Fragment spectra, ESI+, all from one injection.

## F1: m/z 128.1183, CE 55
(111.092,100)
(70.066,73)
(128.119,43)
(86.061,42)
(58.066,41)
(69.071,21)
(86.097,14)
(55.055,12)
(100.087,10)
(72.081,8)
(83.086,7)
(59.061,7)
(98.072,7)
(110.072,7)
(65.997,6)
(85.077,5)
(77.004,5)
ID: Composition C6H14N3+; not identified further. Confidence 1.00. RT = 14.4 min.
Annotated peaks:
- 55.055 C4H7+ (loss of C2H7N3)
- 58.066 C3H8N+ (loss of C3H6N2)
- 59.061 C2H7N2+ (loss of C4H7N)
- 69.071 C5H9+ (loss of CH5N3)
- 70.066 C4H8N+ (loss of C2H6N2)
- 72.081 C4H10N+ (loss of C2H4N2)
- 85.077 C4H9N2+ (loss of C2H5N)
- 86.097 C5H12N+ (loss of CH2N2)
- 98.072 C4H8N3+ (loss of C2H6)
- 100.087 C4H10N3+ (loss of C2H4)
- 111.092 C6H11N2+ (loss of NH3)
- 128.119 C6H14N3+ precursor
Possible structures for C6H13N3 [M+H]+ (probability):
- 3-(3-aminopropylamino)propanenitrile, N#CCCNCCCN (5%)
- (2-methyl-1,4,5,6-tetrahydropyrimidin-6-yl)methanamine, CC1=NCCC(CN)N1 (5%)
- other (90%)

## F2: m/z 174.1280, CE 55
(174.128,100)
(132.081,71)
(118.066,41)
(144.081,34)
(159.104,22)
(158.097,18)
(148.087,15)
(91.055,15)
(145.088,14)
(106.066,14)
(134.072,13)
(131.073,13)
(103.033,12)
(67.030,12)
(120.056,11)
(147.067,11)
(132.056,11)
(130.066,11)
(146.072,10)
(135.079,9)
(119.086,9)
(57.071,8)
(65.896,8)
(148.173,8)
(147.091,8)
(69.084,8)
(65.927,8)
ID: Composition C12H16N+; not identified further. Confidence 1.00. RT = 15.4 min.
Annotated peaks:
- 57.071 C4H9+
- 91.055 C7H7+ (loss of C5H9N)
- 106.066 C7H8N+ (loss of C5H8)
- 118.066 C8H8N+ (loss of C4H8)
- 119.086 C9H11+ (loss of C3H5N)
- 130.066 C9H8N+ (loss of C3H8)
- 131.073 C9H9N+•
- 132.081 C9H10N+ (loss of C3H6)
- 144.081 C10H10N+ (loss of C2H6)
- 145.088 C10H11N+•
- 158.097 C11H12N+ (loss of CH4)
- 159.104 C11H13N+•
- 174.128 C12H16N+ precursor
Possible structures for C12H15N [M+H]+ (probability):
- 2,2,4-Trimethyl-1,2-dihydroquinoline, CC1=CC(C)(C)Nc2ccccc21 (35%)
- 2,7b-dimethyl-1,1a,2,3-tetrahydrocyclopropa[c]quinoline, CC1Nc2ccccc2C2(C)CC12 (6%)
- CC1Cc2cccc3c2N1C(C)C3 (3%)
- other (56%)

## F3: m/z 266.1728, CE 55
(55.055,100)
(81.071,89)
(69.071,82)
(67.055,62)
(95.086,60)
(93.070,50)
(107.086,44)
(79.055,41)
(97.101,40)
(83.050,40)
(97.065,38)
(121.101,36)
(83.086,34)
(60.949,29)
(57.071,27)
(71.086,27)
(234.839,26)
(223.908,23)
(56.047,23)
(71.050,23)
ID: Composition C13H25NNaO3+; not identified further. This ion alone may not settle the call. Confidence 0.98. RT = 14.7 min.
Annotated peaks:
- 55.055 C4H7+
- 57.071 C4H9+
- 67.055 C5H7+
- 69.071 C5H9+
- 71.050 C4H7O+
- 71.086 C5H11+
- 79.055 C6H7+
- 81.071 C6H9+
- 83.050 C5H7O+
- 83.086 C6H11+
- 93.070 C7H9+
- 95.086 C7H11+
- 97.065 C6H9O+
- 97.101 C7H13+
- 107.086 C8H11+
- 121.101 C9H13+

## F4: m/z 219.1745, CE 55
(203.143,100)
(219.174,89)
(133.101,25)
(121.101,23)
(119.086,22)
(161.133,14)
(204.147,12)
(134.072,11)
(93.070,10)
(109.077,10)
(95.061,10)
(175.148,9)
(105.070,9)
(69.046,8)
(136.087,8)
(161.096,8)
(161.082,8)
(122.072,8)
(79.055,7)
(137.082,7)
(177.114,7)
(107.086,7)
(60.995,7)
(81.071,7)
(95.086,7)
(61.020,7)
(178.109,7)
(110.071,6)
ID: Composition C15H23O+; not identified further. May be an in-source fragment. Confidence 1.00. RT = 15.3 min.
Annotated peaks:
- 79.055 C6H7+
- 81.071 C6H9+
- 93.070 C7H9+
- 95.086 C7H11+
- 105.070 C8H9+
- 107.086 C8H11+
- 119.086 C9H11+
- 121.101 C9H13+ (loss of C6H10O)
- 133.101 C10H13+ (loss of C5H10O)
- 161.096 C11H13O+ (loss of C4H10)
- 161.133 C12H17+ (loss of C3H6O)
- 175.148 C13H19+ (loss of C2H4O)
- 203.143 C14H19O+ (loss of CH4)
- 219.174 C15H23O+ precursor

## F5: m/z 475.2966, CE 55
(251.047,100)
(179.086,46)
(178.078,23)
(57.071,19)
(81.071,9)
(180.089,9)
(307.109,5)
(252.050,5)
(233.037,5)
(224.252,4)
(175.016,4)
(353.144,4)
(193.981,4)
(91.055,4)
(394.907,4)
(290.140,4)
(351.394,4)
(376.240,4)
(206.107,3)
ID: Ion C28H44O4P+, likely [M+H]+ of C28H43O4P; structure open. Class: Organic phosphoric acids and derivatives. Confidence 0.93. RT = 15.3 min.
Annotated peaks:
- 57.071 C4H9+
- 81.071 C6H9+
- 175.016 C6H8O4P+
- 178.078 C14H10+•
- 179.086 C14H11+
- 233.037 C12H10O3P+
- 251.047 C12H12O4P+
Possible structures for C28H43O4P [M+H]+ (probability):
- bis(2,4-ditert-butylphenyl) hydrogen phosphate, CC(C)(C)c1ccc(OP(=O)(O)Oc2ccc(C(C)(C)C)cc2C(C)(C)C)c(C(C)(C)C)c1 (40%)
- CC(C)(C)CC(C)(C)c1ccc(OP(=O)(O)Oc2ccc(C(C)(C)CC(C)(C)C)cc2)cc1 (12%)
- bis(2,6-ditert-butylphenyl) hydrogen phosphate, CC(C)(C)c1cccc(C(C)(C)C)c1OP(=O)(O)Oc1c(C(C)(C)C)cccc1C(C)(C)C (6%)
- bis(4-tert-butylphenyl) 2-ethylhexyl phosphate, CCCCC(CC)COP(=O)(Oc1ccc(C(C)(C)C)cc1)Oc1ccc(C(C)(C)C)cc1 (4%)
- bis(3,5-ditert-butylphenyl) hydrogen phosphate, CC(C)(C)c1cc(OP(=O)(O)Oc2cc(C(C)(C)C)cc(C(C)(C)C)c2)cc(C(C)(C)C)c1 (3%)
- other (35%)

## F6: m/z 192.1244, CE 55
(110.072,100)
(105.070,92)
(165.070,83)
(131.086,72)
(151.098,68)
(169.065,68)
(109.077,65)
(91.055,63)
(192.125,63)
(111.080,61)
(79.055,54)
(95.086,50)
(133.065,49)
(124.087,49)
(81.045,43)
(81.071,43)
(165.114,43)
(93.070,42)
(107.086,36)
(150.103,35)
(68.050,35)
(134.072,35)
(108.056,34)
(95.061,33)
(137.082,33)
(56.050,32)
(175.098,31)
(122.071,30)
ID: Composition C9H14N5+; not identified further. Confidence 0.99. RT = 15.0 min.
Annotated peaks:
- 56.050 C3H6N+
- 68.050 C4H6N+
- 79.055 C6H7+
- 81.045 C4H5N2+
- 81.071 C6H9+
- 95.061 C5H7N2+ (loss of C4H7N3)
- 108.056 C5H6N3+ (loss of C4H8N2)
- 109.077 C6H9N2+ (loss of C3H5N3)
- 110.072 C5H8N3+ (loss of C4H6N2)
- 122.071 C6H8N3+ (loss of C3H6N2)
- 124.087 C6H10N3+ (loss of C3H4N2)
- 134.072 C7H8N3+ (loss of C2H6N2)
- 137.082 C6H9N4+ (loss of C3H5N)
- 150.103 C8H12N3+ (loss of CH2N2)
- 151.098 C7H11N4+ (loss of C2H3N)
- 165.114 C8H13N4+ (loss of HCN)
- 175.098 C9H11N4+ (loss of NH3)
- 192.125 C9H14N5+ precursor

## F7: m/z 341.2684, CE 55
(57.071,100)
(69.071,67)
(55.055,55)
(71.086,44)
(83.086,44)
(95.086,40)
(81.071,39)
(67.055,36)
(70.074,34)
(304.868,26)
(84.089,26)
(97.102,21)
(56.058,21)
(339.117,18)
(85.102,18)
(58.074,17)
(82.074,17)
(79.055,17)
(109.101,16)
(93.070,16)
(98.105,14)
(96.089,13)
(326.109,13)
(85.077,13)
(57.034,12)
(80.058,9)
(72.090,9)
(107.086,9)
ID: Composition C20H37O4+; not identified further. Confidence 0.96. RT = 14.8 min.
Annotated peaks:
- 55.055 C4H7+
- 57.034 C3H5O+
- 57.071 C4H9+
- 67.055 C5H7+
- 69.071 C5H9+
- 71.086 C5H11+
- 79.055 C6H7+
- 81.071 C6H9+
- 83.086 C6H11+
- 85.102 C6H13+
- 93.070 C7H9+
- 95.086 C7H11+
- 97.102 C7H13+
- 107.086 C8H11+
- 109.101 C8H13+

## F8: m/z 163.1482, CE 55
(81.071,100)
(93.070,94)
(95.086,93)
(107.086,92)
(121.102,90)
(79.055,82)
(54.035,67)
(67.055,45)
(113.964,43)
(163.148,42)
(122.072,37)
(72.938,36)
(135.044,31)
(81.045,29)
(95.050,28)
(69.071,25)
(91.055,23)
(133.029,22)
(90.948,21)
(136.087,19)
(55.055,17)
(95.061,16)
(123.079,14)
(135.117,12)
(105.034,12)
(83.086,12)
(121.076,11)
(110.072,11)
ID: Composition C12H19+; not identified further. Confidence 1.00. RT = 14.7 min.
Annotated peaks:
- 55.055 C4H7+
- 67.055 C5H7+ (loss of C7H12)
- 69.071 C5H9+ (loss of C7H10)
- 79.055 C6H7+ (loss of C6H12)
- 81.071 C6H9+ (loss of C6H10)
- 83.086 C6H11+ (loss of C6H8)
- 91.055 C7H7+ (loss of C5H12)
- 93.070 C7H9+ (loss of C5H10)
- 95.086 C7H11+ (loss of C5H8)
- 107.086 C8H11+ (loss of C4H8)
- 121.102 C9H13+ (loss of C3H6)
- 135.117 C10H15+ (loss of C2H4)
- 163.148 C12H19+ precursor

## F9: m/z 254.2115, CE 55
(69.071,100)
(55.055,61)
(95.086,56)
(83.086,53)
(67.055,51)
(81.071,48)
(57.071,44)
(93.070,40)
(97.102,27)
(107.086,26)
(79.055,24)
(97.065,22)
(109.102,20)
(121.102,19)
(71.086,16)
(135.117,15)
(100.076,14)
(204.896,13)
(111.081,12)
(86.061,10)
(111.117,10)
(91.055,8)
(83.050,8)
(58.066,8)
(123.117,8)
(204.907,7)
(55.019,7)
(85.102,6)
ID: Composition C15H28NO2+; not identified further. Confidence 0.99. RT = 14.2 min.
Annotated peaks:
- 55.019 C3H3O+
- 55.055 C4H7+
- 57.071 C4H9+
- 58.066 C3H8N+
- 67.055 C5H7+
- 69.071 C5H9+
- 71.086 C5H11+
- 79.055 C6H7+
- 81.071 C6H9+
- 83.050 C5H7O+
- 83.086 C6H11+
- 85.102 C6H13+
- 86.061 C4H8NO+
- 91.055 C7H7+
- 93.070 C7H9+
- 95.086 C7H11+
- 97.065 C6H9O+
- 97.102 C7H13+
- 100.076 C5H10NO+
- 107.086 C8H11+
- 109.102 C8H13+
- 111.081 C7H11O+
- 111.117 C8H15+
- 121.102 C9H13+
- 123.117 C9H15+
- 135.117 C10H15+

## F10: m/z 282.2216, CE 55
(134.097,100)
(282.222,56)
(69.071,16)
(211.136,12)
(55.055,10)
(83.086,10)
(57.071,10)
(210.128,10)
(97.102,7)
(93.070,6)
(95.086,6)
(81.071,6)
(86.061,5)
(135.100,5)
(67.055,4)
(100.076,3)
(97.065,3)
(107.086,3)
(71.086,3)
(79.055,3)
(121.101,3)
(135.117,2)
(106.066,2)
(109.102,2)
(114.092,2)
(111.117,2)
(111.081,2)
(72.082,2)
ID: Composition C20H28N+; not identified further. Confidence 1.00. RT = 14.2 min.
Annotated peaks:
- 55.055 C4H7+
- 57.071 C4H9+
- 69.071 C5H9+
- 81.071 C6H9+
- 83.086 C6H11+
- 93.070 C7H9+
- 95.086 C7H11+
- 97.102 C7H13+
- 134.097 C9H12N+
- 210.128 C15H16N+ (loss of C5H12)
- 211.136 C15H17N+•
- 282.222 C20H28N+ precursor
Possible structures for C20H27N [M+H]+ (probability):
- DBDPA, CC(C)(C)c1ccc(Nc2ccc(C(C)(C)C)cc2)cc1 (10%)
- N-phenyl-4-(2,4,4-trimethylpentan-2-yl)aniline, CC(C)(C)CC(C)(C)c1ccc(Nc2ccccc2)cc1 (5%)
- other (85%)

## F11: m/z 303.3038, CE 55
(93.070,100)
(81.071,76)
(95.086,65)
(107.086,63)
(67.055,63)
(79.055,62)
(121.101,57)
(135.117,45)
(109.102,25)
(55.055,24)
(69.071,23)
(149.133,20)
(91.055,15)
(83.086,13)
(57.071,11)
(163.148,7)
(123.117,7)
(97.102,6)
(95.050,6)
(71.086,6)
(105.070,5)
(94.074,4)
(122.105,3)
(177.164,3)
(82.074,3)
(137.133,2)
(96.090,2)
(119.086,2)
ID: Composition C22H39+; not identified further. Confidence 0.98. RT = 14.5 min.
Annotated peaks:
- 55.055 C4H7+
- 57.071 C4H9+
- 67.055 C5H7+
- 69.071 C5H9+
- 71.086 C5H11+
- 79.055 C6H7+
- 81.071 C6H9+
- 83.086 C6H11+
- 91.055 C7H7+
- 93.070 C7H9+
- 95.086 C7H11+
- 97.102 C7H13+
- 105.070 C8H9+
- 107.086 C8H11+
- 109.102 C8H13+
- 121.101 C9H13+
- 123.117 C9H15+
- 135.117 C10H15+
- 149.133 C11H17+
- 163.148 C12H19+
Possible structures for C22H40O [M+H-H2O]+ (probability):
- 2-ethyl-3-[(2Z,5Z)-octadeca-2,5-dienyl]oxirane, CCCCCCCCCCCCC=CCC=CCC1OC1CC (5%)
- CCC=CCC=CCC=CC(O)CCCCCCCCCCC (in silico) (3%)
- 2-dodecyl-3-[(2Z,5Z)-octa-2,5-dienyl]oxirane, CCC=CCC=CCC1OC1CCCCCCCCCCCC (3%)
- other (89%)

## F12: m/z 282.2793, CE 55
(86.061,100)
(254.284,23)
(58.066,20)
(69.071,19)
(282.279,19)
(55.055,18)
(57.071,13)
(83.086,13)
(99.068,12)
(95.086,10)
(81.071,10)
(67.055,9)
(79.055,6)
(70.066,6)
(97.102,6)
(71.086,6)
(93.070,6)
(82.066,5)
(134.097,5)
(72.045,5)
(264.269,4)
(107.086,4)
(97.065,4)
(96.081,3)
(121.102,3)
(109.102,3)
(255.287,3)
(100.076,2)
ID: Composition C18H36NO+; not identified further. Confidence 1.00. RT = 14.9 min.
Annotated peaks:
- 55.055 C4H7+
- 57.071 C4H9+
- 58.066 C3H8N+
- 67.055 C5H7+
- 69.071 C5H9+
- 70.066 C4H8N+
- 71.086 C5H11+
- 72.045 C3H6NO+
- 79.055 C6H7+
- 81.071 C6H9+
- 82.066 C5H8N+
- 83.086 C6H11+
- 86.061 C4H8NO+
- 93.070 C7H9+
- 95.086 C7H11+
- 97.102 C7H13+
- 254.284 C17H36N+ (loss of CO)
- 264.269 C18H34N+ (loss of H2O)
- 282.279 C18H36NO+ precursor

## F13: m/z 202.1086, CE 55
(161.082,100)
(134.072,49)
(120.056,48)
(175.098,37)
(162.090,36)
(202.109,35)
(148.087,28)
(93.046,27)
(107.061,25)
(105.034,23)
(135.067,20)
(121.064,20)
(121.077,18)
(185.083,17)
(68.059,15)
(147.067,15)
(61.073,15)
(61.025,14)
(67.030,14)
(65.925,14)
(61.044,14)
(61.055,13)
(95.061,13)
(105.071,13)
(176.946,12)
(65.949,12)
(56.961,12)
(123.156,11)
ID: Composition C10H12N5+; not identified further. Confidence 0.99. RT = 14.8 min.
Annotated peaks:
- 67.030 C3H3N2+
- 93.046 C5H5N2+
- 95.061 C5H7N2+
- 107.061 C6H7N2+ (loss of C4H5N3)
- 120.056 C6H6N3+ (loss of C4H6N2)
- 121.064 C6H7N3+•
- 121.077 C7H9N2+ (loss of C3H3N3)
- 134.072 C7H8N3+ (loss of C3H4N2)
- 135.067 C6H7N4+ (loss of C4H5N)
- 147.067 C7H7N4+ (loss of C3H5N)
- 148.087 C8H10N3+ (loss of C2H2N2)
- 161.082 C8H9N4+ (loss of C2H3N)
- 162.090 C8H10N4+•
- 175.098 C9H11N4+ (loss of HCN)
- 185.083 C10H9N4+ (loss of NH3)
- 202.109 C10H12N5+ precursor

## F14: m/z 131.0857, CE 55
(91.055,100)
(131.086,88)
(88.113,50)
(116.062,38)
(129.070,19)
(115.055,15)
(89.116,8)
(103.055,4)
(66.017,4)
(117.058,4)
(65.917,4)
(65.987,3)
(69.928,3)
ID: Composition C10H11+; not identified further. Confidence 1.00. RT = 14.4 min.
Annotated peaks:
- 91.055 C7H7+ (loss of C3H4)
- 103.055 C8H7+ (loss of C2H4)
- 115.055 C9H7+ (loss of CH4)
- 116.062 C9H8+•
- 131.086 C10H11+ precursor

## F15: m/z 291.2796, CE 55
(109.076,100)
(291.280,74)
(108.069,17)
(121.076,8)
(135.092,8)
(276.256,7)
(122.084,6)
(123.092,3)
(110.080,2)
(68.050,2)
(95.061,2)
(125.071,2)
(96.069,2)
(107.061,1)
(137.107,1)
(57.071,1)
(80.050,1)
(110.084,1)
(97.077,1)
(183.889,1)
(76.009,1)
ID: Composition C19H35N2+; not identified further. Confidence 0.99. RT = 15.6 min.
Annotated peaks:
- 108.069 C6H8N2+•
- 109.076 C6H9N2+
- 121.076 C7H9N2+
- 135.092 C8H11N2+
- 291.280 C19H35N2+ precursor

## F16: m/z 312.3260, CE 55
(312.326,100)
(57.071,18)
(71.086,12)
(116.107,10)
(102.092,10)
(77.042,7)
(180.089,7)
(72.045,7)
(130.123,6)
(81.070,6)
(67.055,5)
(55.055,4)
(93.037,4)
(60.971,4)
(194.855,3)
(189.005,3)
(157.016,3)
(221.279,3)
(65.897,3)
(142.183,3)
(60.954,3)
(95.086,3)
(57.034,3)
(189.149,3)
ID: Composition C20H42NO+; not identified further. Confidence 0.96. RT = 15.3 min.
Annotated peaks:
- 55.055 C4H7+
- 57.034 C3H5O+
- 57.071 C4H9+
- 67.055 C5H7+
- 71.086 C5H11+
- 72.045 C3H6NO+
- 81.070 C6H9+
- 95.086 C7H11+
- 102.092 C5H12NO+
- 116.107 C6H14NO+
- 130.123 C7H16NO+
- 312.326 C20H42NO+ precursor
Possible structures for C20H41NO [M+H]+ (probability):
- N,N-dimethyloctadecanamide, CCCCCCCCCCCCCCCCCC(=O)N(C)C (12%)
- Icosanamide, CCCCCCCCCCCCCCCCCCCC(N)=O (10%)
- other (78%)

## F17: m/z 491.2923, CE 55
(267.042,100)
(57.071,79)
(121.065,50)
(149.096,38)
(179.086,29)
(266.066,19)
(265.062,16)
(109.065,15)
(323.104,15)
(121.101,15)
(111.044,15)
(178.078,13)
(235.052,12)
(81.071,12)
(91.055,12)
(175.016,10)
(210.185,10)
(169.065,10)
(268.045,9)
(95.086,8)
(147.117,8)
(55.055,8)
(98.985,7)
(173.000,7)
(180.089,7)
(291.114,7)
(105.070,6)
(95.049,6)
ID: Ion C28H44O5P+, likely [M+H]+ of C28H43O5P; structure open. Confidence 0.91. RT = 14.9 min.
Annotated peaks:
- 55.055 C4H7+
- 57.071 C4H9+
- 81.071 C6H9+
- 91.055 C7H7+
- 95.049 C6H7O+
- 95.086 C7H11+
- 98.985 H4O4P+
- 105.070 C8H9+
- 109.065 C7H9O+
- 111.044 C6H7O2+
- 121.065 C8H9O+
- 121.101 C9H13+
- 147.117 C11H15+
- 149.096 C10H13O+
- 169.065 C12H9O+
- 173.000 C6H6O4P+
- 175.016 C6H8O4P+
- 178.078 C14H10+•
- 179.086 C14H11+
- 235.052 C12H12O3P+
- 267.042 C12H12O5P+

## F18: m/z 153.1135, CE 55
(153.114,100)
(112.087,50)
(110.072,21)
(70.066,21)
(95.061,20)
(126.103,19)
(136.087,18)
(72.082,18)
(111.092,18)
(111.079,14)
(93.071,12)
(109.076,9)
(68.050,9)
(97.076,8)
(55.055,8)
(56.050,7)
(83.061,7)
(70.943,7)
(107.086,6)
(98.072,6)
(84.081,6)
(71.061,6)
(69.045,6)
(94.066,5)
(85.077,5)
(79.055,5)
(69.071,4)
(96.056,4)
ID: Composition C7H13N4+; not identified further. Confidence 0.99. RT = 14.8 min.
Annotated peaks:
- 55.055 C4H7+ (loss of C3H6N4)
- 56.050 C3H6N+ (loss of C4H7N3)
- 68.050 C4H6N+ (loss of C3H7N3)
- 69.045 C3H5N2+ (loss of C4H8N2)
- 69.071 C5H9+ (loss of C2H4N4)
- 70.066 C4H8N+ (loss of C3H5N3)
- 71.061 C3H7N2+ (loss of C4H6N2)
- 72.082 C4H10N+ (loss of C3H3N3)
- 83.061 C4H7N2+ (loss of C3H6N2)
- 84.081 C5H10N+ (loss of C2H3N3)
- 85.077 C4H9N2+ (loss of C3H4N2)
- 94.066 C6H8N+ (loss of CH5N3)
- 95.061 C5H7N2+ (loss of C2H6N2)
- 96.056 C4H6N3+ (loss of C3H7N)
- 97.076 C5H9N2+ (loss of C2H4N2)
- 98.072 C4H8N3+ (loss of C3H5N)
- 109.076 C6H9N2+ (loss of CH4N2)
- 110.072 C5H8N3+ (loss of C2H5N)
- 111.092 C6H11N2+ (loss of CH2N2)
- 112.087 C5H10N3+ (loss of C2H3N)
- 126.103 C6H12N3+ (loss of HCN)
- 136.087 C7H10N3+ (loss of NH3)
- 153.114 C7H13N4+ precursor

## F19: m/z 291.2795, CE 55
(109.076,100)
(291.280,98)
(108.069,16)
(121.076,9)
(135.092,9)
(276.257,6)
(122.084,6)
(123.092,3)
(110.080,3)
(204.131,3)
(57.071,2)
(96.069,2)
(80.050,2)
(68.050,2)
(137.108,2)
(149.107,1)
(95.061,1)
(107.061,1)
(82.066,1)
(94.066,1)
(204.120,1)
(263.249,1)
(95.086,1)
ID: Composition C19H35N2+; not identified further. Confidence 0.99. RT = 14.7 min.
Annotated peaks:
- 108.069 C6H8N2+•
- 109.076 C6H9N2+
- 121.076 C7H9N2+
- 135.092 C8H11N2+
- 291.280 C19H35N2+ precursor

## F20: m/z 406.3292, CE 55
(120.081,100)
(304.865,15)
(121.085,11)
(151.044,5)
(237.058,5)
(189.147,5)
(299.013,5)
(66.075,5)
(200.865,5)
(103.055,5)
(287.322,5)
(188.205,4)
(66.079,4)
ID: Composition C23H45NNaO3+; not identified further. This ion alone may not settle the call. Confidence 0.98. RT = 15.0 min.
Annotated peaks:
- 103.055 C8H7+
- 120.081 C8H10N+

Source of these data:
Species: Bacteroides thetaiotaomicron
Acquired on: Thermo Q-Exactive HF
Study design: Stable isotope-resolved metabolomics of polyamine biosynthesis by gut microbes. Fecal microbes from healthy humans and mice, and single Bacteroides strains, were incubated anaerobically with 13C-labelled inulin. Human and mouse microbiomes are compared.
Treatment: 13C-labelled inulin tracer
Material: microbial cells
Method: Fmoc-derivatization-LC-HRMS
Strain: ATCC 29148
Time: 24 h
Project: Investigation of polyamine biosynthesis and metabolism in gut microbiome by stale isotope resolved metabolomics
